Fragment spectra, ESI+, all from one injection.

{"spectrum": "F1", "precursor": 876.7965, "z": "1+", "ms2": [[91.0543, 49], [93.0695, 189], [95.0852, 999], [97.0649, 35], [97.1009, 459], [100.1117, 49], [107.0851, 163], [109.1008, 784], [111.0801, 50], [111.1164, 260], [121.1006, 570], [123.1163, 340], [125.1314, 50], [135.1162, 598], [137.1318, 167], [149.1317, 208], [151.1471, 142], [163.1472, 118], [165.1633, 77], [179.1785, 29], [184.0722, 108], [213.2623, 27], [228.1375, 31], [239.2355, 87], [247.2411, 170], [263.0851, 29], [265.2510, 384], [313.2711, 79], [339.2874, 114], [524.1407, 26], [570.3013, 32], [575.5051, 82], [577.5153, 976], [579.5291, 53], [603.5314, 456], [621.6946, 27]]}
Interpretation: [M+NH4]+ of TG 52:2, C55H102O6 (rule-based lipid annotation). Sum composition; the individual chains are not resolved. tR 75.2 min.
Peak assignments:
- 91.0543 = C7H7+
- 93.0695 = C7H9+
- 95.0852 = C7H11+
- 97.1009 = C7H13+
- 100.1117 = C6H14N+
- 107.0851 = C8H11+
- 109.1008 = C8H13+
- 111.0801 = C7H11O+
- 111.1164 = C8H15+
- 121.1006 = C9H13+
- 123.1163 = C9H15+
- 125.1314 = C9H17+
- 135.1162 = C10H15+
- 137.1318 = C10H17+
- 149.1317 = C11H17+
- 151.1471 = C11H19+
- 163.1472 = C12H19+
- 165.1633 = C12H21+
- 239.2355 = C16H31O+
- 247.2411 = C18H31+
- 265.2510 = C18H33O+
- 313.2711 = C19H37O3+
- 339.2874 = C21H39O3+
- 577.5153 = C37H69O4+
- 603.5314 = C39H71O4+

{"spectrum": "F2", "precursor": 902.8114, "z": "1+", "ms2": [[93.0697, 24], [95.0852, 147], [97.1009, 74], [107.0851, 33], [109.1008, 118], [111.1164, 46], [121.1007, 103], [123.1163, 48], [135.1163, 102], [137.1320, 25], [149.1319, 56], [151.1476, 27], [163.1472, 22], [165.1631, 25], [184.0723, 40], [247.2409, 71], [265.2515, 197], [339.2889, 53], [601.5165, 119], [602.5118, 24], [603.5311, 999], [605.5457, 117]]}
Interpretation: triacylglycerol; TG 54:3; C57H104O6; [M+NH4]+. Only the total of carbons and double bonds is known. tR 75.5 min.
Peak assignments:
- 95.0852 = C7H11+
- 97.1009 = C7H13+
- 109.1008 = C8H13+
- 111.1164 = C8H15+
- 121.1007 = C9H13+
- 123.1163 = C9H15+
- 135.1163 = C10H15+
- 149.1319 = C11H17+
- 247.2409 = C18H31+
- 265.2515 = C18H33O+
- 339.2889 = C21H39O3+
- 601.5165 = C39H69O4+
- 603.5311 = C39H71O4+
- 605.5457 = C39H73O4+

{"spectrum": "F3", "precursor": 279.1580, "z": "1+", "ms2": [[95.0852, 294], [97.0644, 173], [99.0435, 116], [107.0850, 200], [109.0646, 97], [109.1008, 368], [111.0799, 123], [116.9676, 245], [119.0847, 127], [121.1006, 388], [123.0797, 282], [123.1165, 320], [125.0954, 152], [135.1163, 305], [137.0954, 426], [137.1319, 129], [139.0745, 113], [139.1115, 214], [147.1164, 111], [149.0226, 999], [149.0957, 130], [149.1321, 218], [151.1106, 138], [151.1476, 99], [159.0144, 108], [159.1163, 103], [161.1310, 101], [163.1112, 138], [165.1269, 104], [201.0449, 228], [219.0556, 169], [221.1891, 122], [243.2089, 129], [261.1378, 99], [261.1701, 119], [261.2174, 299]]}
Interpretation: Ion C16H23O4+, likely [M+H]+ of C16H22O4; structure open. Likely class: Benzene and substituted derivatives. Estimated probability 0.96. tR 75.6 min.
Chance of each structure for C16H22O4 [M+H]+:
- Dibutyl phthalate, CCCCOC(=O)c1ccccc1C(=O)OCCCC 0.30
- Diisobutyl phthalate, CC(C)COC(=O)c1ccccc1C(=O)OCC(C)C 0.08
- MEHP, CCCCC(CC)COC(=O)c1ccccc1C(=O)O 0.05
- Octyl hydrogen phthalate, CCCCCCCCOC(=O)c1ccccc1C(=O)O 0.03
- none of these 0.54
Peak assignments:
- 95.0852 = C7H11+
- 97.0644 = C6H9O+
- 99.0435 = C5H7O2+
- 107.0850 = C8H11+
- 109.0646 = C7H9O+
- 109.1008 = C8H13+
- 111.0799 = C7H11O+
- 119.0847 = C9H11+
- 121.1006 = C9H13+
- 123.0797 = C8H11O+
- 123.1165 = C9H15+
- 125.0954 = C8H13O+
- 135.1163 = C10H15+
- 137.0954 = C9H13O+
- 137.1319 = C10H17+
- 139.0745 = C8H11O2+
- 139.1115 = C9H15O+
- 147.1164 = C11H15+
- 149.0226 = C8H5O3+
- 149.0957 = C10H13O+
- 149.1321 = C11H17+
- 151.1106 = C10H15O+
- 151.1476 = C11H19+
- 159.1163 = C12H15+
- 161.1310 = C12H17+
- 163.1112 = C11H15O+
- 165.1269 = C11H17O+

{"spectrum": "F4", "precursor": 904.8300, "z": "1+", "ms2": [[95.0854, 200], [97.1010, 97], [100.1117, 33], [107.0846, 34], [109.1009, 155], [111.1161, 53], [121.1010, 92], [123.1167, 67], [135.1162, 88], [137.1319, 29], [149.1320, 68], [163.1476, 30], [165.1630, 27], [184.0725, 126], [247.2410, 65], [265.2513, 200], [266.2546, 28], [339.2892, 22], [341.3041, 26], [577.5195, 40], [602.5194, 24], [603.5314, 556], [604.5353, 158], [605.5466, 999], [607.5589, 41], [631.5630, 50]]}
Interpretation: Lipid: TG 54:2 (C57H106O6, [M+NH4]+). Sum composition; the individual chains are not resolved. tR 75.7 min.
Peak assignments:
- 95.0854 = C7H11+
- 97.1010 = C7H13+
- 109.1009 = C8H13+
- 111.1161 = C8H15+
- 121.1010 = C9H13+
- 123.1167 = C9H15+
- 135.1162 = C10H15+
- 149.1320 = C11H17+
- 247.2410 = C18H31+
- 265.2513 = C18H33O+
- 577.5195 = C37H69O4+
- 603.5314 = C39H71O4+
- 605.5466 = C39H73O4+
- 631.5630 = C41H75O4+

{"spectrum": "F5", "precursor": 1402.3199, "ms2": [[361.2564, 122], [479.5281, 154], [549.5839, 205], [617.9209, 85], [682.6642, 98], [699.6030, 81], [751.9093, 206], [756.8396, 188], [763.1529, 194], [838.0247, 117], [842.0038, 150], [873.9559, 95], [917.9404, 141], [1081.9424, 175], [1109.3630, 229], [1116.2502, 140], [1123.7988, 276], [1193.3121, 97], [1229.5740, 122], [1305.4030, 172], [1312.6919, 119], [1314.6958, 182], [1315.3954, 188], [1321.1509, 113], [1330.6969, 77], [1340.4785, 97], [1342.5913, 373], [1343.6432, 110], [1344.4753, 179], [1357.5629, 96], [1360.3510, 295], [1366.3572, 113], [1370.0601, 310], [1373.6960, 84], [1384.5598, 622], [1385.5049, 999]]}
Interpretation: No annotation. tR 75.9 min.

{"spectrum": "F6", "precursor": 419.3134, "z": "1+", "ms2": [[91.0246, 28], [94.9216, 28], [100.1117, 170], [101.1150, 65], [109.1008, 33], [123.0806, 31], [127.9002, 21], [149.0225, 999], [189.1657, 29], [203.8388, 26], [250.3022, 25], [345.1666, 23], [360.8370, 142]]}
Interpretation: Ion C26H43O4+, likely [M+H]+ of C26H42O4; structure open. Likely class: Benzene and substituted derivatives. Estimated probability 0.96. tR 76.2 min.
Chance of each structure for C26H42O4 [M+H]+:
- Diisononyl phthalate, CC(C)CCCCCCOC(=O)c1ccccc1C(=O)OCCCCCCC(C)C 0.30
- Octyl decyl phthalate, CCCCCCCCCCOC(=O)c1ccccc1C(=O)OCCCCCCCC 0.04
- Dinonyl phthalate, CCCCCCCCCOC(=O)c1ccccc1C(=O)OCCCCCCCCC 0.03
- none of these 0.63
Peak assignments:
- 149.0225 = C8H5O3+

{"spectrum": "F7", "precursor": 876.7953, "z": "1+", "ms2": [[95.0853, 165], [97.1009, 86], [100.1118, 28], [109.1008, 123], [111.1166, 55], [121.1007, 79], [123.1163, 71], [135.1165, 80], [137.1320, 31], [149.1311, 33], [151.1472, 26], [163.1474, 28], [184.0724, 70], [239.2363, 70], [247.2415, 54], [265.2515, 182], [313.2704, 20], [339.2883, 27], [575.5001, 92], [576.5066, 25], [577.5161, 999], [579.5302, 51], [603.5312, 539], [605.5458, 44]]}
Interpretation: triacylglycerol; TG 52:2; C55H102O6; [M+NH4]+. Only the total of carbons and double bonds is known. tR 76.2 min.
Peak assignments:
- 95.0853 = C7H11+
- 97.1009 = C7H13+
- 109.1008 = C8H13+
- 111.1166 = C8H15+
- 121.1007 = C9H13+
- 123.1163 = C9H15+
- 135.1165 = C10H15+
- 239.2363 = C16H31O+
- 247.2415 = C18H31+
- 265.2515 = C18H33O+
- 575.5001 = C37H67O4+
- 577.5161 = C37H69O4+
- 579.5302 = C37H71O4+
- 603.5312 = C39H71O4+
- 605.5458 = C39H73O4+

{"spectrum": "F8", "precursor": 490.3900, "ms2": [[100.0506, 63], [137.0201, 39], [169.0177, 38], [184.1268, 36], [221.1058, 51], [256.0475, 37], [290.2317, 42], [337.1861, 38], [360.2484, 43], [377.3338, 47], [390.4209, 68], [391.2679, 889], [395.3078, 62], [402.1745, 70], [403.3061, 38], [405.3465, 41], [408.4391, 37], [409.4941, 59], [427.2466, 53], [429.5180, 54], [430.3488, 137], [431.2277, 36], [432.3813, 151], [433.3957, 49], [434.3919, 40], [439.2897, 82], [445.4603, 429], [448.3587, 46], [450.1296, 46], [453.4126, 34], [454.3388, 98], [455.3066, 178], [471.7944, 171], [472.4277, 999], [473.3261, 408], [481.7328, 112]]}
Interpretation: Unassigned. tR 76.5 min.

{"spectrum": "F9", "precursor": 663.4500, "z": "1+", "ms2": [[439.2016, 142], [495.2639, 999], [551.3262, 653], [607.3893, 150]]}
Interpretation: Tris(2,4-di-tert-butylphenyl)phosphate, C42H63O4P, [M+H]+, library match (level 2). SMILES CC(C)(C)c1ccc(OP(=O)(Oc2ccc(C(C)(C)C)cc2C(C)(C)C)Oc2ccc(C(C)(C)C)cc2C(C)(C)C)c(C(C)(C)C)c1 No standard was run, so an isomer is possible. Compound class: Organic acids and derivatives / Organic phosphoric acids and derivatives. tR 76.5 min.
Peak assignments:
- 439.2016 = C26H32O4P+
- 495.2639 = C30H40O4P+
- 551.3262 = C34H48O4P+
- 607.3893 = C38H56O4P+ (loss of C4H8)

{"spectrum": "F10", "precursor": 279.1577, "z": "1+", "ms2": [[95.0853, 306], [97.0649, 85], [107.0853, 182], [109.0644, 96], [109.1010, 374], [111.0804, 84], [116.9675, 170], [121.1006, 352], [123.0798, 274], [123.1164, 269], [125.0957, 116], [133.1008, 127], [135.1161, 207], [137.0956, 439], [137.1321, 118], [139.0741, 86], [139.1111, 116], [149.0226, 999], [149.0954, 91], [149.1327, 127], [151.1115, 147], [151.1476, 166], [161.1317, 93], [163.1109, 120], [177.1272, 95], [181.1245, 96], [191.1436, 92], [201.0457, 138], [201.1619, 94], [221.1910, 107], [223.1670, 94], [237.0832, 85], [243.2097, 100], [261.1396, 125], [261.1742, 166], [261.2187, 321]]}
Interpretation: Ion C16H23O4+, likely [M+H]+ of C16H22O4; structure open. Estimated probability 1.00. tR 76.8 min.
Chance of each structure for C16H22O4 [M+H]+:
- Dibutyl phthalate, CCCCOC(=O)c1ccccc1C(=O)OCCCC 0.30
- Diisobutyl phthalate, CC(C)COC(=O)c1ccccc1C(=O)OCC(C)C 0.07
- MEHP, CCCCC(CC)COC(=O)c1ccccc1C(=O)O 0.04
- Octyl hydrogen phthalate, CCCCCCCCOC(=O)c1ccccc1C(=O)O 0.03
- none of these 0.56
Peak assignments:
- 95.0853 = C7H11+
- 97.0649 = C6H9O+
- 107.0853 = C8H11+
- 109.0644 = C7H9O+
- 109.1010 = C8H13+
- 111.0804 = C7H11O+
- 121.1006 = C9H13+
- 123.0798 = C8H11O+
- 123.1164 = C9H15+
- 125.0957 = C8H13O+
- 133.1008 = C10H13+
- 135.1161 = C10H15+
- 137.0956 = C9H13O+
- 137.1321 = C10H17+
- 139.0741 = C8H11O2+
- 139.1111 = C9H15O+
- 149.0226 = C8H5O3+
- 149.0954 = C10H13O+
- 149.1327 = C11H17+
- 151.1115 = C10H15O+
- 151.1476 = C11H19+
- 161.1317 = C12H17+
- 163.1109 = C11H15O+
- 177.1272 = C12H17O+

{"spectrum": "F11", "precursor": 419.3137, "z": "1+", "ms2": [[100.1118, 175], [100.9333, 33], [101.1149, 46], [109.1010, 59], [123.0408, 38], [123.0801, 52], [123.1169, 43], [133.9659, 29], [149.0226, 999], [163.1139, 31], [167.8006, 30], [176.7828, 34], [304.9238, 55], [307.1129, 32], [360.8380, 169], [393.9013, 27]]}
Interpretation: Ion C26H43O4+, likely [M+H]+ of C26H42O4; structure open. Estimated probability 0.95. tR 77.3 min.
Chance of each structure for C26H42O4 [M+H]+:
- Diisononyl phthalate, CC(C)CCCCCCOC(=O)c1ccccc1C(=O)OCCCCCCC(C)C 0.30
- Octyl decyl phthalate, CCCCCCCCCCOC(=O)c1ccccc1C(=O)OCCCCCCCC 0.04
- Dinonyl phthalate, CCCCCCCCCOC(=O)c1ccccc1C(=O)OCCCCCCCCC 0.03
- none of these 0.63
Peak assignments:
- 109.1010 = C8H13+
- 123.0801 = C8H11O+
- 123.1169 = C9H15+
- 149.0226 = C8H5O3+

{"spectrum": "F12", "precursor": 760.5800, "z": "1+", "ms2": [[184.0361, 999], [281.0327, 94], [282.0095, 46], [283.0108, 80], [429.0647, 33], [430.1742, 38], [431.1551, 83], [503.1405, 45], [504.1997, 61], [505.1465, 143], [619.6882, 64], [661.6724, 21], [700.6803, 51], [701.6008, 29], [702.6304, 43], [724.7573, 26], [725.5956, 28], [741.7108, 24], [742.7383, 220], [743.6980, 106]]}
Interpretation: Composition C42H83NO8P+; not identified further. Likely class: Glycerophospholipids. Estimated probability 0.97. tR 78.8 min.
Peak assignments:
- 184.0361 = C4H11NO5P+

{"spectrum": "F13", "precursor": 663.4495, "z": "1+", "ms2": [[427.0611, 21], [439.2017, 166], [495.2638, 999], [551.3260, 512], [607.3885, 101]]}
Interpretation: Neutral formula C42H63O4P ([M+H]+); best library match Tris(2,4-di-tert-butylphenyl)phosphate, SMILES CC(C)(C)c1ccc(OP(=O)(Oc2ccc(C(C)(C)C)cc2C(C)(C)C)Oc2ccc(C(C)(C)C)cc2C(C)(C)C)c(C(C)(C)C)c1. Class: Organic phosphoric acids and derivatives. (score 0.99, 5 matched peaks). tR 80.6 min.
Peak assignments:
- 439.2017 = C26H32O4P+
- 495.2638 = C30H40O4P+
- 551.3260 = C34H48O4P+
- 607.3885 = C38H56O4P+ (loss of C4H8)

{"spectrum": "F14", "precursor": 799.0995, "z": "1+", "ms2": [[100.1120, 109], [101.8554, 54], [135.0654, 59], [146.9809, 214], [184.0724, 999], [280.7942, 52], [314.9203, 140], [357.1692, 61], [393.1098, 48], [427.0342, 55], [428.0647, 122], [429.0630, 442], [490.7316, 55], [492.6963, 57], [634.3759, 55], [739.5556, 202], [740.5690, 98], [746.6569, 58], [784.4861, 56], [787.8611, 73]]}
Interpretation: Unknown. tR 81.2 min.

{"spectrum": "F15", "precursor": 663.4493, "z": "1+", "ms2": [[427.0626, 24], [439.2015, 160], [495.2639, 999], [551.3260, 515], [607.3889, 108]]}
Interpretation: [M+H]+, C42H63O4P, CC(C)(C)c1ccc(OP(=O)(Oc2ccc(C(C)(C)C)cc2C(C)(C)C)Oc2ccc(C(C)(C)C)cc2C(C)(C)C)c(C(C)(C)C)c1, Tris(2,4-di-tert-butylphenyl)phosphate [level 2]. Class: Organic phosphoric acids and derivatives. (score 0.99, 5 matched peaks). tR 81.6 min.
Peak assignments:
- 439.2015 = C26H32O4P+
- 495.2639 = C30H40O4P+
- 551.3260 = C34H48O4P+
- 607.3889 = C38H56O4P+ (loss of C4H8)

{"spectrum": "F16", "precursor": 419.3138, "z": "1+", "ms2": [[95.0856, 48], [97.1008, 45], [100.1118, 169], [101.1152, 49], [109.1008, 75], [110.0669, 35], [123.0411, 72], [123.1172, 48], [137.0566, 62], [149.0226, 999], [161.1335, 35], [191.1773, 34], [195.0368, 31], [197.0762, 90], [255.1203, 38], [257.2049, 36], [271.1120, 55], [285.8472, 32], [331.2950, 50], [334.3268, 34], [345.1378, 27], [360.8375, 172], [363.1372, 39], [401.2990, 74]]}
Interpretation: Composition C26H43O4+; not identified further. Estimated probability 0.92. tR 82.6 min.
Peak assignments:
- 95.0856 = C7H11+
- 97.1008 = C7H13+
- 109.1008 = C8H13+
- 123.1172 = C9H15+
- 149.0226 = C8H5O3+

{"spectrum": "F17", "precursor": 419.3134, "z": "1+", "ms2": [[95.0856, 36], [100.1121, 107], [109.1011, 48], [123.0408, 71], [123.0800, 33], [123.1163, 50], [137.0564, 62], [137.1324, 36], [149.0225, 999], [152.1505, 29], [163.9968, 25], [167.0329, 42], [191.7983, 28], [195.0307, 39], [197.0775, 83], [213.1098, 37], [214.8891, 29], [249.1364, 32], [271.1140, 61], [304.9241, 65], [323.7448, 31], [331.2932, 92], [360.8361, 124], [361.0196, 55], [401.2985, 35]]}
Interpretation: Composition C26H43O4+; not identified further. Likely class: Benzene and substituted derivatives. Estimated probability 0.97. tR 84.6 min.
Chance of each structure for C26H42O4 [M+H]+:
- Diisononyl phthalate, CC(C)CCCCCCOC(=O)c1ccccc1C(=O)OCCCCCCC(C)C 0.07
- Octyl decyl phthalate, CCCCCCCCCCOC(=O)c1ccccc1C(=O)OCCCCCCCC 0.06
- Dinonyl phthalate, CCCCCCCCCOC(=O)c1ccccc1C(=O)OCCCCCCCCC 0.05
- 1-O-heptyl 2-O-(9-methyldecyl) benzene-1,2-dicarboxylate, CCCCCCCOC(=O)c1ccccc1C(=O)OCCCCCCCCC(C)C 0.04
- 2-O-dodecyl 1-O-hexyl benzene-1,2-dicarboxylate, CCCCCCCCCCCCOC(=O)c1ccccc1C(=O)OCCCCCC 0.03
- none of these 0.75
Peak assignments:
- 109.1011 = C8H13+
- 123.1163 = C9H15+
- 149.0225 = C8H5O3+
- 167.0329 = C8H7O4+

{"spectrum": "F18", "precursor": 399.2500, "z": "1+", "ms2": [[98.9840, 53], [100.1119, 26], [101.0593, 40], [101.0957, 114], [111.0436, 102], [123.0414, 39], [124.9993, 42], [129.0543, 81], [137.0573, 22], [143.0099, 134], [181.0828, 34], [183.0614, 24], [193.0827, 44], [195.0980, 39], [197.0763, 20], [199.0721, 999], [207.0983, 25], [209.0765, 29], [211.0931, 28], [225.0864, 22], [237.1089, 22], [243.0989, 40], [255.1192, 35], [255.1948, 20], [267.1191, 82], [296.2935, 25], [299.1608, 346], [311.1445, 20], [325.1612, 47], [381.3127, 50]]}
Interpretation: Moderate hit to Tri(butoxyethyl)phosphate, CCCCOCCOP(=O)(OCCOCCCC)OCCOCCCC; C18H39O7P as [M+H]+. The formula is firmer than the structure. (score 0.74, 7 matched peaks). tR 85.4 min.
Peak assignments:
- 98.9840 = H4O4P+
- 101.0957 = C6H13O+
- 124.9993 = C2H6O4P+
- 143.0099 = C2H8O5P+
- 199.0721 = C6H16O5P+
- 243.0989 = C8H20O6P+
- 299.1608 = C12H28O6P+

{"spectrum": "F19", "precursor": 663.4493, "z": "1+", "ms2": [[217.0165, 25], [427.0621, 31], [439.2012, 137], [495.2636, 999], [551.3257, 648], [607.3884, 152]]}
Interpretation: Tris(2,4-di-tert-butylphenyl)phosphate, C42H63O4P, [M+H]+, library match (level 2). SMILES CC(C)(C)c1ccc(OP(=O)(Oc2ccc(C(C)(C)C)cc2C(C)(C)C)Oc2ccc(C(C)(C)C)cc2C(C)(C)C)c(C(C)(C)C)c1. (Organic acids and derivatives > Organic phosphoric acids and derivatives). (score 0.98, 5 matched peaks). tR 87.8 min.
Peak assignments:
- 439.2012 = C26H32O4P+
- 495.2636 = C30H40O4P+
- 551.3257 = C34H48O4P+
- 607.3884 = C38H56O4P+ (loss of C4H8)

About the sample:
Source: Mus musculus
Acquired on: LTQ Orbitrap Velos
Study design: Mouse lungs were collected after infection with wild-type H7N9 influenza virus, mutant H7N9 viruses or mock inoculum. Lipidomics was measured at 1, 2, 4 and 7 days post infection to follow the host lipid response over time.
Material: lung
Method: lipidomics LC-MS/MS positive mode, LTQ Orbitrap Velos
Time: 4 days
Title: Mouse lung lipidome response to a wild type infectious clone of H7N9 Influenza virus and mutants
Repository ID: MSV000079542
